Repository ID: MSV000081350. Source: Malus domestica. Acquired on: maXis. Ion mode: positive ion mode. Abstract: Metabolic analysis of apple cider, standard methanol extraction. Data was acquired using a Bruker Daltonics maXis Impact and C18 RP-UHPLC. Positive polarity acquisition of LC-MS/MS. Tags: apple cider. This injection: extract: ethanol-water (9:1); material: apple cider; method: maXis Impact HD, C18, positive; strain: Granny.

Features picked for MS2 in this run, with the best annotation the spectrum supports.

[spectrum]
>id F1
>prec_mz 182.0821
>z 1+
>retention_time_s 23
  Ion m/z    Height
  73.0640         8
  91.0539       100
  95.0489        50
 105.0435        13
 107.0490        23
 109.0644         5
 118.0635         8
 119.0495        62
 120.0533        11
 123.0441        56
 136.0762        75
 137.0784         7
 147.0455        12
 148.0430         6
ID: Level 2: Tyrosine | C9H11NO3 | [M+H]+ | NC(Cc1ccc(O)cc1)C(=O)O. Class: Carboxylic acids and derivatives.

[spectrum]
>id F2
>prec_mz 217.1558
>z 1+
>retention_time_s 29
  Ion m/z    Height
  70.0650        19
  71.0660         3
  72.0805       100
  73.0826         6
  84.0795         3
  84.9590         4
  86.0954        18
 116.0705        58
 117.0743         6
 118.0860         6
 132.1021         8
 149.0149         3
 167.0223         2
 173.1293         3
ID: Likely formula C10H20N2O3 ([M+H]+, ion C10H21N2O3+). Class: Carboxylic acids and derivatives. (p = 0.95).
Ranked candidates for C10H20N2O3 [M+H]+: Valylvaline, CC(C)C(N)C(=O)NC(C(=O)O)C(C)C (0.16); none of these (0.84)

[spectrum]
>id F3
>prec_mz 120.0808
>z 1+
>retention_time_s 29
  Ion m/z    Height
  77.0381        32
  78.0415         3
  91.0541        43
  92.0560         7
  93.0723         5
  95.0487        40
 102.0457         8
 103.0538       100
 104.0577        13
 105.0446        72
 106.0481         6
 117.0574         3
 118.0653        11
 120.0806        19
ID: Ion formula C8H10N+; adduct and structure open. Possibly formed in the source. (p = 1.00)

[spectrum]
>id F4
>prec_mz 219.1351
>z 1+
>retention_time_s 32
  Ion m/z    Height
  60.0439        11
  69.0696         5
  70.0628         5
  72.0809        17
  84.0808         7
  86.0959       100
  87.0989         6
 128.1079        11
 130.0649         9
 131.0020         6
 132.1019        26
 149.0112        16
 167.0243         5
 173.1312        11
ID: Likely formula C9H18N2O4 ([M+H]+, ion C9H19N2O4+). Class: Carboxylic acids and derivatives. (p = 0.96).
Ranked candidates for C9H18N2O4 [M+H]+: Serylleucine, CC(C)CC(NC(=O)C(N)CO)C(=O)O (0.30); Ser-Ile, CCC(C)C(NC(=O)C(N)CO)C(=O)O (0.06); none of these (0.64)

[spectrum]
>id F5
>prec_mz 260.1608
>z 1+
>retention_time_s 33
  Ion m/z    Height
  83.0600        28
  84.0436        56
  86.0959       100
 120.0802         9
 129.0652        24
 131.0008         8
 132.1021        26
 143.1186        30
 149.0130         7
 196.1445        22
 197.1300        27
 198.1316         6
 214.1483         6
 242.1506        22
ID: Likely formula C11H21N3O4 ([M+H]+, ion C11H22N3O4+). Class: Carboxylic acids and derivatives. (p = 0.96).
Ranked candidates for C11H21N3O4 [M+H]+: Gln-Ile, CCC(C)C(NC(=O)C(N)CCC(N)=O)C(=O)O (0.13); Gln-Leu, CC(C)CC(NC(=O)C(N)CCC(N)=O)C(=O)O (0.04); none of these (0.83)

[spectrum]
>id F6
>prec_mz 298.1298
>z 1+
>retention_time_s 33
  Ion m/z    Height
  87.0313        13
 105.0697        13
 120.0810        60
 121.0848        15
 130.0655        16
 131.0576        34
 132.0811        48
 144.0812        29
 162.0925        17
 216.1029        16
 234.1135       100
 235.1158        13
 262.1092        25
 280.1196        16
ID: Likely formula C14H19NO6 ([M+H]+, ion C14H20NO6+). Class: Carboxylic acids and derivatives. (p = 0.99).
Ranked candidates for C14H19NO6 [M+H]+: O=C(O)C(Cc1ccccc1)NCC1(O)OCC(O)C1O (0.28); O=CC(NC(Cc1ccccc1)C(=O)O)C(O)C(O)CO (in silico) (0.05); O=C(O)C(Cc1ccccc1)N=CC(O)C(O)C(O)CO (in silico) (0.03); none of these (0.64)

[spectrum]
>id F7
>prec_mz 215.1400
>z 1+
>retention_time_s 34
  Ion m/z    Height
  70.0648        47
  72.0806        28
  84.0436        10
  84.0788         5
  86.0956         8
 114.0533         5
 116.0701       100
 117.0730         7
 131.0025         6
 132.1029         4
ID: Putatively Valylproline (C10H18N2O3, [M+H]+): CC(C)C(N)C(=O)N1CCCC1C(=O)O No standard was run, so an isomer is possible. Compound class: Carboxylic acids and derivatives.

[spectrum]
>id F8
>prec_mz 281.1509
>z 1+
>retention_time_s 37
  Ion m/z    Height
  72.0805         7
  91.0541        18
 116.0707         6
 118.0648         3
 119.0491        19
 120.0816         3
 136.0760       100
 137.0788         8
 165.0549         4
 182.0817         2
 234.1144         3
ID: Likely formula C14H20N2O4 ([M+H]+, ion C14H21N2O4+). Class: Carboxylic acids and derivatives. (p = 0.99).
Ranked candidates for C14H20N2O4 [M+H]+: CCCC(N)C(=O)NC(Cc1ccc(O)cc1)C(=O)O (0.11); Tyrosyl-Valine, CC(C)C(NC(=O)C(N)Cc1ccc(O)cc1)C(=O)O (0.05); CCC(CN)C(=O)NC(Cc1ccc(O)cc1)C(=O)O (0.03); none of these (0.81)

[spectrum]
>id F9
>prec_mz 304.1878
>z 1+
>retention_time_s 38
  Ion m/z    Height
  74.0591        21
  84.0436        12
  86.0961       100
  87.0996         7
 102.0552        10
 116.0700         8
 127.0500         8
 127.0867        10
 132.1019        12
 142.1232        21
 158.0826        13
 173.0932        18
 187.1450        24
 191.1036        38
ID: Likely formula C13H25N3O5 ([M+H]+, ion C13H26N3O5+). Class: Polypeptides. (p = 0.99)

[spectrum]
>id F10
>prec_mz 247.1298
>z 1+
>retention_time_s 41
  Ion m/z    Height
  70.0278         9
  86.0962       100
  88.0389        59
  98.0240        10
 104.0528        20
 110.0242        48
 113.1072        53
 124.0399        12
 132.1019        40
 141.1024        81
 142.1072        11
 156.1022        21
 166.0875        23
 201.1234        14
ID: Level 3: C10H18N2O5 | [M+H]+ | aspartylleucine or isomer | CC(C)CC(NC(=O)C(N)CC(=O)O)C(=O)O. Belongs to Organic acids and derivatives > Carboxylic acids and derivatives.

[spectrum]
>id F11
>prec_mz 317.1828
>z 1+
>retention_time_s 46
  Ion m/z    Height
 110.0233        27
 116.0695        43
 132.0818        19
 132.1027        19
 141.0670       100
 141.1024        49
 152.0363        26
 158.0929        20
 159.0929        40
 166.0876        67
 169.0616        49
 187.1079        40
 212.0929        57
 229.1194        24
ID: Likely formula C13H24N4O5 ([M+H]+, ion C13H25N4O5+). (p = 0.91).
Ranked candidates for C13H24N4O5 [M+H]+: Ala-Asn-Ile, CCC(C)C(NC(=O)C(CC(N)=O)NC(=O)C(C)N)C(=O)O (0.10); Ala-Asn-Leu, CC(C)CC(NC(=O)C(CC(N)=O)NC(=O)C(C)N)C(=O)O (0.04); none of these (0.86)

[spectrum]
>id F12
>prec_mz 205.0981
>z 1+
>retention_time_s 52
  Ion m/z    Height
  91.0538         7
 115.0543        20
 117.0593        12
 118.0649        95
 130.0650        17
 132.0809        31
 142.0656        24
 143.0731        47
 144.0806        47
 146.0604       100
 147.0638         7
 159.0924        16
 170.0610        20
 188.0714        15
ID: [M+H]+ of Tryptophan (C11H12N2O2); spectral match. NC(Cc1c[nH]c2ccccc12)C(=O)O. Class: Organoheterocyclic compounds > Indoles and derivatives.

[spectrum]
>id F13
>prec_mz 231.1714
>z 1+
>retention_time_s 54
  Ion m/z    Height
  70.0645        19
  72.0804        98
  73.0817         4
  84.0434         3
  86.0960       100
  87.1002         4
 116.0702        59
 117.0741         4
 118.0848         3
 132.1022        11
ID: Likely formula C11H22N2O3 ([M+H]+, ion C11H23N2O3+). Class: Carboxylic acids and derivatives. (p = 0.99)

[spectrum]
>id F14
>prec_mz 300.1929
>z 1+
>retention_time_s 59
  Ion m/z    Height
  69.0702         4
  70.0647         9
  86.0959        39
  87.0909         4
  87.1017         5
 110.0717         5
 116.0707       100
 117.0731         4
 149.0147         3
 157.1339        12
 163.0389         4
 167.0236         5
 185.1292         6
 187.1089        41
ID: Likely formula C14H25N3O4 ([M+H]+, ion C14H26N3O4+). Class: Carboxylic acids and derivatives. (p = 0.96).
Ranked candidates for C14H25N3O4 [M+H]+: Ala-Ile-Pro, CCC(C)C(NC(=O)C(C)N)C(=O)N1CCCC1C(=O)O (0.11); Ala-Leu-Pro, CC(C)CC(NC(=O)C(C)N)C(=O)N1CCCC1C(=O)O (0.09); none of these (0.80)

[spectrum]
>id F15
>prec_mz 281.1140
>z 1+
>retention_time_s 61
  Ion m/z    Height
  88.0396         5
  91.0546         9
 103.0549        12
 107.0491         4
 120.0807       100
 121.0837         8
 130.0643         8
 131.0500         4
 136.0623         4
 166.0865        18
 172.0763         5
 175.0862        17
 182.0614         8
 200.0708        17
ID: Asp-Phe, C13H16N2O5, [M+H]+, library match (level 2). SMILES NC(CC(=O)O)C(=O)NC(Cc1ccccc1)C(=O)O. Compound class: Organic acids and derivatives / Carboxylic acids and derivatives.

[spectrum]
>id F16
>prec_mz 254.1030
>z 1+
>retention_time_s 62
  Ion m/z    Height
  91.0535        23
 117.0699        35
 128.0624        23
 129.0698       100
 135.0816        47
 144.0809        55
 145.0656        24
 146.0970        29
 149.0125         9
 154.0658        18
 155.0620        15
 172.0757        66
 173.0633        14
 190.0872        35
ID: Likely formula C12H15NO5 ([M+H]+, ion C12H16NO5+). (p = 0.99).
Ranked candidates for C12H15NO5 [M+H]+: 4-amino-2-benzyl-2-hydroxypentanedioic acid, NC(CC(O)(Cc1ccccc1)C(=O)O)C(=O)O (0.30); NC(C(=O)O)C(O)C(Cc1ccccc1)C(=O)O (in silico) (0.04); 3-amino-2-hydroxy-2-(2-phenylethyl)butanedioic acid, NC(C(=O)O)C(O)(CCc1ccccc1)C(=O)O (0.04); none of these (0.62)

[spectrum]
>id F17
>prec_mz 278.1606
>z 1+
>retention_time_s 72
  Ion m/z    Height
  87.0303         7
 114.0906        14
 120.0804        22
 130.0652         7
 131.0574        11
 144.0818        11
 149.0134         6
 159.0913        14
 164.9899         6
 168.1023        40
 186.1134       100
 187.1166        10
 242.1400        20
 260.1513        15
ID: Likely formula C12H23NO6 ([M+H]+, ion C12H24NO6+). (p = 0.95)

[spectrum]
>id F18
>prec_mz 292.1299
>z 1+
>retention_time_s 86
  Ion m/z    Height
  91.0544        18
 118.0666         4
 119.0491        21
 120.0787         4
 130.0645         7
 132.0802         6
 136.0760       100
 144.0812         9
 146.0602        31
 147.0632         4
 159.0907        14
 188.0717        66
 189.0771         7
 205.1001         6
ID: Ion formula C14H18N3O4+; adduct and structure open. Class: Carboxylic acids and derivatives. (p = 0.99).
Ranked candidates for C14H17N3O4 [M+H]+: NC(CO)C(=O)NC(Cc1c[nH]c2ccccc12)C(=O)O (0.30); Trp-Ser, NC(Cc1c[nH]c2ccccc12)C(=O)NC(CO)C(=O)O (0.03); none of these (0.67)

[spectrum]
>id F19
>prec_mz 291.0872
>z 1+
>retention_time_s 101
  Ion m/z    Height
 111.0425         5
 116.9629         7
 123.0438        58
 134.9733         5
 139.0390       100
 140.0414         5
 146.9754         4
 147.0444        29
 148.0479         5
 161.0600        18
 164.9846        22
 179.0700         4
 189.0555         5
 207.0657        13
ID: epicatechin, C15H14O6, [M+H]+, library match (level 2). SMILES c1c(O)cc2c(c1O)CC(O)C(c1ccc(O)c(O)c1)O2 Alternative with the same formula: 3`,4,4`,5,7-Pentahydroxyflavan (Oc1cc(O)c2c(c1)OC(c1ccc(O)c(O)c1)CC2O). Compound class: Phenylpropanoids and polyketides > Flavonoids.

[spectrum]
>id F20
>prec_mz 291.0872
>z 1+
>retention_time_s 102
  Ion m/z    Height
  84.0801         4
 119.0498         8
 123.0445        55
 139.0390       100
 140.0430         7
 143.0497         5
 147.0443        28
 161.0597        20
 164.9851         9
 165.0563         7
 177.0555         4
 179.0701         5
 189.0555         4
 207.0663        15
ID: epicatechin, C15H14O6, [M+H]+, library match (level 2). SMILES Oc1cc(O)c2c(c1)OC(c1ccc(O)c(O)c1)C(O)C2 Alternative with the same formula: 3`,4,4`,5,7-Pentahydroxyflavan (Oc1cc(O)c2c(c1)OC(c1ccc(O)c(O)c1)CC2O). (Phenylpropanoids and polyketides / Flavonoids)

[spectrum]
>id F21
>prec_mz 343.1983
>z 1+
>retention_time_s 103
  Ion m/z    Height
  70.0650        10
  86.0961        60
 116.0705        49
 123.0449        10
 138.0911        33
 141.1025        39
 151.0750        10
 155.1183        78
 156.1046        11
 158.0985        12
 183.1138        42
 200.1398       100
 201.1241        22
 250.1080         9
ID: Likely formula C15H26N4O5 ([M+H]+, ion C15H27N4O5+). Class: Carboxylic acids and derivatives. (p = 0.94).
Ranked candidates for C15H26N4O5 [M+H]+: Asn-Ile-Pro, CCC(C)C(NC(=O)C(N)CC(N)=O)C(=O)N1CCCC1C(=O)O (0.15); Asn-Leu-Pro, CC(C)CC(NC(=O)C(N)CC(N)=O)C(=O)N1CCCC1C(=O)O (0.03); none of these (0.82)

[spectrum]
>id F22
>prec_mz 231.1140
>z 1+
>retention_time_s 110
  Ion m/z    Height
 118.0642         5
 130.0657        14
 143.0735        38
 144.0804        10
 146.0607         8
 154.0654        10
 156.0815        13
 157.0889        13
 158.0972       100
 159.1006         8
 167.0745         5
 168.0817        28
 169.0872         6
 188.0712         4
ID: [M+H]+ of Tetrahydroharman-3-carboxylic acid (C13H14N2O2); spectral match. CC1NC(C(=O)O)Cc2c1[nH]c1ccccc21. Belongs to Alkaloids and derivatives / Harmala alkaloids.

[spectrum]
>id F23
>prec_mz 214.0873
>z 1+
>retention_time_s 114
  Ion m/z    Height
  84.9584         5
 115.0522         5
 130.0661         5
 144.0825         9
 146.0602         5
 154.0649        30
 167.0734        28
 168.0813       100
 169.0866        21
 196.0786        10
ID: Likely formula C13H11NO2 ([M+H]+, ion C13H12NO2+). (p = 0.94).
Ranked candidates for C13H11NO2 [M+H]+: 5-(1H-indol-3-yl)penta-2,4-dienoic acid, O=C(O)C=CC=Cc1c[nH]c2ccccc12 (0.07); 2-(3H-pyrrolo[1,2-a]indol-3-yl)acetic acid, O=C(O)CC1C=Cn2c1cc1ccccc12 (0.05); none of these (0.88)

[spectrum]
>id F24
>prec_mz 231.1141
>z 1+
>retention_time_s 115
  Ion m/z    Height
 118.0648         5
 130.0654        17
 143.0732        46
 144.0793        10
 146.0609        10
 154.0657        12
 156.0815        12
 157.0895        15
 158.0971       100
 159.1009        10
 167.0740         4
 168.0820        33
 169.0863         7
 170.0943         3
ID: Level 2: Tetrahydroharman-3-carboxylic acid | C13H14N2O2 | [M+H]+ | CC1NC(C(=O)O)Cc2c1[nH]c1ccccc21. Compound class: Alkaloids and derivatives / Harmala alkaloids.

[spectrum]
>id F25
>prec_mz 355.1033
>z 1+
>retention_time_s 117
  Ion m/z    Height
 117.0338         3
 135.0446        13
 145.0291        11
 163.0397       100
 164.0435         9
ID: Chlorogenic Acid, C16H18O9, [M+H]+, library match (level 2). SMILES O(C(=O)C=Cc1ccc(O)c(O)c1)C1CC(O)(C(=O)O)CC(O)C1O Could also be Cryptochlorogenic acid (O=C(C=Cc1ccc(O)c(O)c1)OC1C(O)CC(O)(C(=O)O)CC1O). Belongs to Organic oxygen compounds / Organooxygen compounds.

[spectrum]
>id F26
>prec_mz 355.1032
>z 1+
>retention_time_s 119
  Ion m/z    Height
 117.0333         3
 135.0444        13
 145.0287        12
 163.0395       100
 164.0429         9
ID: Neutral formula C16H18O9 ([M+H]+); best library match Chlorogenic Acid, SMILES O=C(C=Cc1ccc(O)c(O)c1)OC1CC(O)(C(=O)O)CC(O)C1O. Could also be Cryptochlorogenic acid (O=C(C=Cc1ccc(O)c(O)c1)OC1C(O)CC(O)(C(=O)O)CC1O). Compound class: Organic oxygen compounds > Organooxygen compounds.

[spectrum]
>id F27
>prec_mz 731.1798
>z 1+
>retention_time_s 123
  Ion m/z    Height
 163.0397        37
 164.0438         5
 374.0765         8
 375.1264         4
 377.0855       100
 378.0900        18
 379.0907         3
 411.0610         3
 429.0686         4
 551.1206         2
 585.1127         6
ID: Ion formula C32H36NaO18+; adduct and structure open. Class: Organooxygen compounds. (p = 1.00)

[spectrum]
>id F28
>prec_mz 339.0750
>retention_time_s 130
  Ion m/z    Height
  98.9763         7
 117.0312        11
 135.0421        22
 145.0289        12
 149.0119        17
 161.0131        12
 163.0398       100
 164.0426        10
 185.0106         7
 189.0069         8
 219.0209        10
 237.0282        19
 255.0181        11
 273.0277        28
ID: No annotation.

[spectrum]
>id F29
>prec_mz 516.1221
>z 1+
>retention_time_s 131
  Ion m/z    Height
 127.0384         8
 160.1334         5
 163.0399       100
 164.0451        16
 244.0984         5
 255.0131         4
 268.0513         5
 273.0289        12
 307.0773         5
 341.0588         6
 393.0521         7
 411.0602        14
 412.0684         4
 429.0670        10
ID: Formula only (level 4): ion C20H30BrF3NO6+; adduct uncertain.

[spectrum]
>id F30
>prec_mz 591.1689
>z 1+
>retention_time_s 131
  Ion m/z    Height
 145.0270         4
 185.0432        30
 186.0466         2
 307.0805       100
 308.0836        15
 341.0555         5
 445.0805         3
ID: Ion formula C26H32NaO14+; adduct and structure open. (p = 0.96)

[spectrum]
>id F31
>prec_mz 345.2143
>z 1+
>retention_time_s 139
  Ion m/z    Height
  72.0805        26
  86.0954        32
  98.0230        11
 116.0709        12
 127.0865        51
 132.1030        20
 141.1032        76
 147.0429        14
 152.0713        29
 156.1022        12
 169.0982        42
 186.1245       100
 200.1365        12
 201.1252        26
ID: Likely formula C15H28N4O5 ([M+H]+, ion C15H29N4O5+). (p = 0.98).
Ranked candidates for C15H28N4O5 [M+H]+: Asn-Val-Leu, CC(C)CC(NC(=O)C(NC(=O)C(N)CC(N)=O)C(C)C)C(=O)O (0.19); Asn-Val-Ile, CCC(C)C(NC(=O)C(NC(=O)C(N)CC(N)=O)C(C)C)C(=O)O (0.05); none of these (0.76)

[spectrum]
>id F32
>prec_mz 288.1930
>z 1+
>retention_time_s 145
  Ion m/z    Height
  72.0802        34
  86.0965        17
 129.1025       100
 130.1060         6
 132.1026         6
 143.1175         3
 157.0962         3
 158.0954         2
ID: Likely formula C13H25N3O4 ([M+H]+, ion C13H26N3O4+). Class: Carboxylic acids and derivatives. (p = 1.00).
Ranked candidates for C13H25N3O4 [M+H]+: Gly-Val-Leu, CC(C)CC(NC(=O)C(NC(=O)CN)C(C)C)C(=O)O (0.32); Gly-Val-Ile, CCC(C)C(NC(=O)C(NC(=O)CN)C(C)C)C(=O)O (0.07); none of these (0.61)

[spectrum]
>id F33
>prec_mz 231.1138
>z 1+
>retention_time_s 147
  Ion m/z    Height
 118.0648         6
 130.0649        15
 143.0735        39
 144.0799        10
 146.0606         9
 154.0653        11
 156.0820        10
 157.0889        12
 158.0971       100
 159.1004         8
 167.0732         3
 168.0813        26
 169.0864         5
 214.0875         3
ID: Level 2: Tetrahydroharman-3-carboxylic acid | C13H14N2O2 | [M+H]+ | CC1NC(C(=O)O)Cc2c1[nH]c1ccccc21. Belongs to Harmala alkaloids.
